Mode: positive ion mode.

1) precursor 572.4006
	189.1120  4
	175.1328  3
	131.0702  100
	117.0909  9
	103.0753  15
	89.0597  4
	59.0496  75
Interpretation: Fragments: 131.0702 C6H11O3+, 59.0496 C3H7O+. Likely formula C27H54O11 ([M+NH4]+, ion C27H58NO11+). Confidence 0.98. Retention time: 295 s.
Candidates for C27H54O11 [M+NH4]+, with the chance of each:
  0.10 CC(O)COC(C)COC(C)COC(C)COC(C)COC(C)COC(C)COC(C)COC(C)C(=O)O (in silico)
  0.08 CC(O)COC(C)COC(C)COC(C)C(=O)OC(C)COC(C)COC(C)COC(C)COC(C)CO
  0.07 CC(O)COC(C)COC(C)COC(C)COC(C)COC(C)COC(C)COC(C)COCCC(=O)O
  0.75 other

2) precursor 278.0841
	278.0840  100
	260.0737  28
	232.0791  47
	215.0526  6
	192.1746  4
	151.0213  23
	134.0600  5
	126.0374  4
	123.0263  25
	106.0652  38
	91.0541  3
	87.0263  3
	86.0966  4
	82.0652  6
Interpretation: Likely formula C14H15NO3S ([M+H]+, ion C14H16NO3S+). Confidence 0.84. Retention time: 284 s.

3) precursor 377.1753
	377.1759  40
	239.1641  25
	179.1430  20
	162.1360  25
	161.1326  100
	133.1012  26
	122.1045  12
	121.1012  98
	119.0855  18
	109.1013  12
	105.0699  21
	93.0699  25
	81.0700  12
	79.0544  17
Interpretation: Ion formula C19H30NaO4S+; adduct and structure open. Another ion of the same compound would help confirm this. Confidence 0.96. Retention time: 293 s.

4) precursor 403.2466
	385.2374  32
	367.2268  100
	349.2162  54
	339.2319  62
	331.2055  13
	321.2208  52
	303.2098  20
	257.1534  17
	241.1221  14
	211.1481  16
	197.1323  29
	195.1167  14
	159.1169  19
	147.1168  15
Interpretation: Dehydrocholic acid, C24H34O5, [M+H]+, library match (level 2). SMILES CC(CCC(=O)O)C1CCC2C3C(=O)CC4CC(=O)CCC4(C)C3CC(=O)C12C. Retention time: 268 s.

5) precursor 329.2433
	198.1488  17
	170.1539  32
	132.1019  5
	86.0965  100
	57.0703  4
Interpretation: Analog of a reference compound (CCCCC(=O)NC(CC(C)C)C(=O)O); mass difference +113.0841, +C6H11NO. So [M+H]+ of C17H32N2O4. The link is tentative. Retention time: 267 s.

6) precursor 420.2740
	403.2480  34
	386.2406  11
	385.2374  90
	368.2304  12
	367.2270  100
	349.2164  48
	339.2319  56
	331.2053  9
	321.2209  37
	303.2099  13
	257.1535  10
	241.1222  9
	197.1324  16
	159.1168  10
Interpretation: Formula C24H34O5, ion [M+NH4]+. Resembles Dehydrocholic acid (O=C(O)CCC(C)C1CCC2C3C(=O)CC4CC(=O)CCC4(C)C3CC(=O)C12C) but not peak for peak; possibly an isomer. Retention time: 267 s.

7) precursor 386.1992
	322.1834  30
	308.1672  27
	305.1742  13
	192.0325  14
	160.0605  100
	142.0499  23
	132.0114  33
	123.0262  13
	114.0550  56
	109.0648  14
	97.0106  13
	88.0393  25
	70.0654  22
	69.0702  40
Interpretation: Fragment formulas: 160.0605 C6H10NO4+, 132.0114 C4H6NO2S+, 114.0550 C5H8NO2+, 69.0702 C5H9+. Tentative composition C19H32NO5S+. Confidence 0.81. Retention time: 266 s.

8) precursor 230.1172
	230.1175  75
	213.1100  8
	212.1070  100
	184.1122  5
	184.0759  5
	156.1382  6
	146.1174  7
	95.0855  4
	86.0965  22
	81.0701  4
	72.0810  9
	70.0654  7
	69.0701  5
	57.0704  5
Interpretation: Likely formula C14H15NO2 ([M+H]+, ion C14H16NO2+). Confidence 0.83. Retention time: 273 s.

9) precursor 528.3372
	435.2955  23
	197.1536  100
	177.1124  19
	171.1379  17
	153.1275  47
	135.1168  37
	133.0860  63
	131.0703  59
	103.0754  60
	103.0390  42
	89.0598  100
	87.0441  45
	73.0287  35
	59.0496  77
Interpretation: Likely formula C24H46O11 ([M+NH4]+, ion C24H50NO11+). Confidence 0.96. Retention time: 274 s.

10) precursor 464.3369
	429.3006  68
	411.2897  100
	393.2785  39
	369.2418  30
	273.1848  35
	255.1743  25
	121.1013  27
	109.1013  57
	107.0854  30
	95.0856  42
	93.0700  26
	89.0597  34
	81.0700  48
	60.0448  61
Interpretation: Assigned ions: 429.3006 C27H41O4+, 411.2897 C27H39O3+, 109.1013 C8H13+, 81.0700 C6H9+. Ion formula C27H46NO5+; adduct and structure open. Confidence 0.92. Retention time: 276 s.

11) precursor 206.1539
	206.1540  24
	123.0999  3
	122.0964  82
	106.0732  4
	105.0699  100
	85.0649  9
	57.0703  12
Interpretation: Fragments: 122.0964 C8H12N+, 105.0699 C8H9+, 85.0649 C5H9O+, 57.0703 C4H9+. Likely formula C13H19NO ([M+H]+, ion C13H20NO+). Confidence 1.00. Retention time: 265 s.
Candidates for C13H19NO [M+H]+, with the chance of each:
  0.19 N-(2-phenylethyl)pentanamide, CCCCC(=O)NCCc1ccccc1
  0.19 3-methyl-n-(2-phenylethyl)butanamide, CC(C)CC(=O)NCCc1ccccc1
  0.03 2-Methylbutyric acid 2-phenylethylamide, CCC(C)C(=O)NCCc1ccccc1
  0.59 other

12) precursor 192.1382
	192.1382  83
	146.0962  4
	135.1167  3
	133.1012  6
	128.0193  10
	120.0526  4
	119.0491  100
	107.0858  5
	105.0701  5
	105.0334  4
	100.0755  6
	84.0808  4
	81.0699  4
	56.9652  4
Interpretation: C12H17NO, [M+H]+: DEET or an isomer (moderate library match). N(CC)(CC)C(=O)c1cccc(C)c1. Retention time: 266 s.

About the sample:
Species: Homo sapiens
Acquired on: Q Exactive
Study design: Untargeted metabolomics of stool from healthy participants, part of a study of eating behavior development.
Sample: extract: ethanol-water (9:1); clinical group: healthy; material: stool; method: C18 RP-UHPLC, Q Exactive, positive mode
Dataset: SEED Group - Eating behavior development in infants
Tags: Metabolomics
